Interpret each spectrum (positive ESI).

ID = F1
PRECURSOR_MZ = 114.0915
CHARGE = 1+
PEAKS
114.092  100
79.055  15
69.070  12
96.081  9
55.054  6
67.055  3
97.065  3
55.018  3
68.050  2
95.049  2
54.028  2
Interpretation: Composition C6H12NO+; not identified further. Estimated probability 1.00. Retention time: 0.0 min. Energy setting: 35.
Peak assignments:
  m/z 55.018 C3H3O+ (loss of C3H9N)
  m/z 55.054 C4H7+ (loss of C2H5NO)
  m/z 67.055 C5H7+ (loss of CH5NO)
  m/z 68.050 C4H6N+ (loss of C2H6O)
  m/z 69.070 C5H9+ (loss of CH3NO)
  m/z 79.055 C6H7+ (loss of H2O + NH3)
  m/z 96.081 C6H10N+ (loss of H2O)
  m/z 97.065 C6H9O+ (loss of NH3)
  m/z 114.092 precursor

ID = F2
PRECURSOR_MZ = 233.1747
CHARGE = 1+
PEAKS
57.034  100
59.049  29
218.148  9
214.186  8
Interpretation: Composition C12H25O4+; not identified further. Estimated probability 0.95. Retention time: 0.0 min. Energy setting: 35.
Peak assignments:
  m/z 57.034 C3H5O+
  m/z 59.049 C3H7O+
Ranked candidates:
  CC=COC(C)COCC(C)OCC(C)O as [M+H]+ (in silico) 7%
  Tetrapropylene glycol, CC(O)COC(C)COC(C)COC(C)CO as [M+H-H2O]+ 4%
  not listed 89%

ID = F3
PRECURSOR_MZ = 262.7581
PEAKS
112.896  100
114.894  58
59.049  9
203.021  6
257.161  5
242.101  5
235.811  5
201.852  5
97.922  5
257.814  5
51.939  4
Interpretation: No confident match or formula. Retention time: 0.0 min. Energy setting: 35.

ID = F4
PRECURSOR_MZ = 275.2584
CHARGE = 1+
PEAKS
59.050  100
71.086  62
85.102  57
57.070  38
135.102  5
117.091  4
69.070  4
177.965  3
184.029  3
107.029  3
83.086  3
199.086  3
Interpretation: Ion C16H35O3+, likely [M+H]+ of C16H34O3; structure open. Estimated probability 0.99. Retention time: 0.1 min. Energy setting: 35.
Peak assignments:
  m/z 57.070 C4H9+
  m/z 59.050 C3H7O+
  m/z 71.086 C5H11+
  m/z 85.102 C6H13+
  m/z 117.091 C6H13O2+
  m/z 135.102 C6H15O3+
Ranked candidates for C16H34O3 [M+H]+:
  1-(1-decoxypropan-2-yloxy)propan-2-ol, CCCCCCCCCCOCC(C)OCC(C)O 11%
  CC(C)CCCC(C)CCOCC(C)OCC(C)O (in silico) 8%
  not listed 81%

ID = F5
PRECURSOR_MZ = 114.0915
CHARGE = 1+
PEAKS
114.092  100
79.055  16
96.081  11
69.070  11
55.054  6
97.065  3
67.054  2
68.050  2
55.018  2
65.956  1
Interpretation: Composition C6H12NO+; not identified further. Estimated probability 1.00. Retention time: 0.1 min. Energy setting: 35.
Peak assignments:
  m/z 55.018 C3H3O+ (loss of C3H9N)
  m/z 55.054 C4H7+ (loss of C2H5NO)
  m/z 67.054 C5H7+ (loss of CH5NO)
  m/z 68.050 C4H6N+ (loss of C2H6O)
  m/z 69.070 C5H9+ (loss of CH3NO)
  m/z 79.055 C6H7+ (loss of H2O + NH3)
  m/z 96.081 C6H10N+ (loss of H2O)
  m/z 97.065 C6H9O+ (loss of NH3)
  m/z 114.092 precursor

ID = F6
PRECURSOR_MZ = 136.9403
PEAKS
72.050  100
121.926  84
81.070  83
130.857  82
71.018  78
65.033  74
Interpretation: Unknown. Retention time: 0.1 min. Energy setting: 35.

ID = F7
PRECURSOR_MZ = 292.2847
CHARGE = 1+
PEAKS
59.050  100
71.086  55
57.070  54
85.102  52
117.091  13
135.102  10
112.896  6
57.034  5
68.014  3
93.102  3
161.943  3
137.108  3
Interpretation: Ion C16H38NO3+, likely [M+NH4]+ of C16H34O3; structure open. Estimated probability 0.95. Retention time: 0.1 min. Energy setting: 35.
Peak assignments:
  m/z 57.034 C3H5O+
  m/z 57.070 C4H9+
  m/z 59.050 C3H7O+
  m/z 71.086 C5H11+
  m/z 85.102 C6H13+
  m/z 117.091 C6H13O2+
  m/z 135.102 C6H15O3+

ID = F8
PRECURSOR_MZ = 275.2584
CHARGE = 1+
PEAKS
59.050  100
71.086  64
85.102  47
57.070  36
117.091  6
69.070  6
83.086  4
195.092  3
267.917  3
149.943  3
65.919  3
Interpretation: Ion C16H35O3+, likely [M+H]+ of C16H34O3; structure open. Estimated probability 0.99. Retention time: 0.2 min. Energy setting: 35.
Peak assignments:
  m/z 57.070 C4H9+
  m/z 59.050 C3H7O+
  m/z 69.070 C5H9+
  m/z 71.086 C5H11+
  m/z 85.102 C6H13+
  m/z 117.091 C6H13O2+
Ranked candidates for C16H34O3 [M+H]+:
  1-(1-decoxypropan-2-yloxy)propan-2-ol, CCCCCCCCCCOCC(C)OCC(C)O 11%
  CC(C)CCCC(C)CCOCC(C)OCC(C)O (in silico) 8%
  not listed 81%

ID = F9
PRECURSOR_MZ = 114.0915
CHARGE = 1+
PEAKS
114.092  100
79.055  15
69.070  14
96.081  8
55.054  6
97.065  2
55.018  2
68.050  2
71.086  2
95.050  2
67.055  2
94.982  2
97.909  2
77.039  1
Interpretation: Composition C6H12NO+; not identified further. Estimated probability 1.00. Retention time: 0.2 min. Energy setting: 35.
Peak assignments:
  m/z 55.018 C3H3O+ (loss of C3H9N)
  m/z 55.054 C4H7+ (loss of C2H5NO)
  m/z 67.055 C5H7+ (loss of CH5NO)
  m/z 68.050 C4H6N+ (loss of C2H6O)
  m/z 69.070 C5H9+ (loss of CH3NO)
  m/z 71.086 C5H11+ (loss of HNCO)
  m/z 79.055 C6H7+ (loss of H2O + NH3)
  m/z 96.081 C6H10N+ (loss of H2O)
  m/z 97.065 C6H9O+ (loss of NH3)
  m/z 114.092 precursor

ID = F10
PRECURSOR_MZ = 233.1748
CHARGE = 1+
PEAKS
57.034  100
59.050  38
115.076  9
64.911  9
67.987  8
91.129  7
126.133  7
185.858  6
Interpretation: Composition C12H25O4+; not identified further. Estimated probability 0.98. Retention time: 0.2 min. Energy setting: 35.
Peak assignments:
  m/z 57.034 C3H5O+
  m/z 59.050 C3H7O+
  m/z 115.076 C6H11O2+
Ranked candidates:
  C=CCOCC(C)OCC(C)OCC(C)O as [M+H]+ 5%
  Tetrapropylene glycol, CC(O)COC(C)COC(C)COC(C)CO as [M+H-H2O]+ 5%
  not listed 90%

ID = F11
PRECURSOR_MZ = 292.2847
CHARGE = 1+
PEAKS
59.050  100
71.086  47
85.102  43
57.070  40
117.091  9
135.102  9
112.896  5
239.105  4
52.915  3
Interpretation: Ion C16H38NO3+, likely [M+NH4]+ of C16H34O3; structure open. Estimated probability 0.95. Retention time: 0.2 min. Energy setting: 35.
Peak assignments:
  m/z 57.070 C4H9+
  m/z 59.050 C3H7O+
  m/z 71.086 C5H11+
  m/z 85.102 C6H13+
  m/z 117.091 C6H13O2+
  m/z 135.102 C6H15O3+

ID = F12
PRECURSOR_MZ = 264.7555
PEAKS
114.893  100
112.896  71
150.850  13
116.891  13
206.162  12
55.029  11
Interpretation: Unassigned. Retention time: 0.3 min. Energy setting: 35.

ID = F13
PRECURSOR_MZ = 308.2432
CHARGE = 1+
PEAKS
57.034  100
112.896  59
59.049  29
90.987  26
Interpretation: Composition C15H34NO5+; not identified further. This ion alone may not settle the call. Estimated probability 0.93. Retention time: 0.3 min. Energy setting: 35.
Peak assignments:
  m/z 57.034 C3H5O+
  m/z 59.049 C3H7O+

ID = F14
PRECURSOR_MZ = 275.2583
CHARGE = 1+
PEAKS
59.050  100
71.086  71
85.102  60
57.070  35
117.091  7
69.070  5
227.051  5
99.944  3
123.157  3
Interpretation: Ion C16H35O3+, likely [M+H]+ of C16H34O3; structure open. Estimated probability 0.99. Retention time: 0.3 min. Energy setting: 35.
Peak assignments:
  m/z 57.070 C4H9+
  m/z 59.050 C3H7O+
  m/z 69.070 C5H9+
  m/z 71.086 C5H11+
  m/z 85.102 C6H13+
  m/z 117.091 C6H13O2+
Ranked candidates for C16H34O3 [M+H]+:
  1-(1-decoxypropan-2-yloxy)propan-2-ol, CCCCCCCCCCOCC(C)OCC(C)O 11%
  CC(C)CCCC(C)CCOCC(C)OCC(C)O (in silico) 8%
  not listed 81%

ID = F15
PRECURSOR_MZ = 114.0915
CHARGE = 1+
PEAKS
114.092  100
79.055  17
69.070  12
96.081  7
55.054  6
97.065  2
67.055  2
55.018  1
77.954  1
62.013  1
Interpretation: Composition C6H12NO+; not identified further. Estimated probability 1.00. Retention time: 0.3 min. Energy setting: 35.
Peak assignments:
  m/z 55.018 C3H3O+ (loss of C3H9N)
  m/z 55.054 C4H7+ (loss of C2H5NO)
  m/z 67.055 C5H7+ (loss of CH5NO)
  m/z 69.070 C5H9+ (loss of CH3NO)
  m/z 79.055 C6H7+ (loss of H2O + NH3)
  m/z 96.081 C6H10N+ (loss of H2O)
  m/z 97.065 C6H9O+ (loss of NH3)
  m/z 114.092 precursor

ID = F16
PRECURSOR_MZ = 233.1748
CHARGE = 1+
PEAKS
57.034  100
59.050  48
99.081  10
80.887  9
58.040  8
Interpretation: Composition C12H25O4+; not identified further. Estimated probability 0.99. Retention time: 0.3 min. Energy setting: 35.
Peak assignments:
  m/z 57.034 C3H5O+
  m/z 59.050 C3H7O+
  m/z 99.081 C6H11O+
Ranked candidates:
  C=CCOCC(C)OCC(C)OCC(C)O as [M+H]+ 15%
  Tetrapropylene glycol, CC(O)COC(C)COC(C)COC(C)CO as [M+H-H2O]+ 5%
  not listed 80%

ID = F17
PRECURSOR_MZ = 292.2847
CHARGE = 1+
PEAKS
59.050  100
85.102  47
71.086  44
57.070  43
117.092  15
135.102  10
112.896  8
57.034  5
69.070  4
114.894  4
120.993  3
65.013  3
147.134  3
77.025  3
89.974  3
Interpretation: Ion C16H38NO3+, likely [M+NH4]+ of C16H34O3; structure open. Estimated probability 0.95. Retention time: 0.3 min. Energy setting: 35.
Peak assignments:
  m/z 57.034 C3H5O+
  m/z 57.070 C4H9+
  m/z 59.050 C3H7O+
  m/z 69.070 C5H9+
  m/z 71.086 C5H11+
  m/z 85.102 C6H13+
  m/z 117.092 C6H13O2+
  m/z 135.102 C6H15O3+

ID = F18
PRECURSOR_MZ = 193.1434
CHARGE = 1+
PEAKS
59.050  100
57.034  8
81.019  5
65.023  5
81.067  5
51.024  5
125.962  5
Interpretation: Ion C9H21O4+, likely [M+H]+ of C9H20O4; structure open. Likely class: Organooxygen compounds. Estimated probability 0.96. Retention time: 0.3 min. Energy setting: 35.
Peak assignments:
  m/z 51.024 C4H3+
  m/z 57.034 C3H5O+
  m/z 59.050 C3H7O+
  m/z 65.023 CH5O3+
  m/z 81.019 CH5O4+
Ranked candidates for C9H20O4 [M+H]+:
  2-[2-(2-hydroxypropoxy)propoxy]propan-1-ol, CC(O)COC(C)COC(C)CO 19%
  1-[2-(2-hydroxypropoxy)propoxy]propan-2-ol, CC(O)COCC(C)OCC(C)O 10%
  3-[3-(3-hydroxypropoxy)propoxy]propan-1-ol, OCCCOCCCOCCCO 7%
  not listed 64%

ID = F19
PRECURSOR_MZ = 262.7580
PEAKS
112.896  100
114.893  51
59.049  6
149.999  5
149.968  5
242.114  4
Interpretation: Unassigned. Retention time: 0.3 min. Energy setting: 35.

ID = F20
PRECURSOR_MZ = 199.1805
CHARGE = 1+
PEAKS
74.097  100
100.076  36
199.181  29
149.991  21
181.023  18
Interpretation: Ion C11H23N2O+, likely [M+H]+ of C11H22N2O; structure open. Likely class: Organic carbonic acids and derivatives. Estimated probability 0.91. Retention time: 0.4 min. Energy setting: 35.
Peak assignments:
  m/z 74.097 C4H12N+
  m/z 100.076 C5H10NO+ (loss of C6H13N)
  m/z 199.181 precursor
Ranked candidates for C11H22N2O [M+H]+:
  3-cyclohexyl-1,1-diethylurea, CCN(CC)C(=O)NC1CCCCC1 37%
  not listed 63%

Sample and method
Sample origin: Vibrio cholerae
MS platform: Thermo Fusion Orbitrap
Study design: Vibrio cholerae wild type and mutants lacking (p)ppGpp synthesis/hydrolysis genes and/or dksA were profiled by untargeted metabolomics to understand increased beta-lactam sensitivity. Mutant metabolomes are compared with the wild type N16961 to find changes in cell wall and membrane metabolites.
Strain: N16961 background
Material: bacterial cells
Method: hilic pos
Sample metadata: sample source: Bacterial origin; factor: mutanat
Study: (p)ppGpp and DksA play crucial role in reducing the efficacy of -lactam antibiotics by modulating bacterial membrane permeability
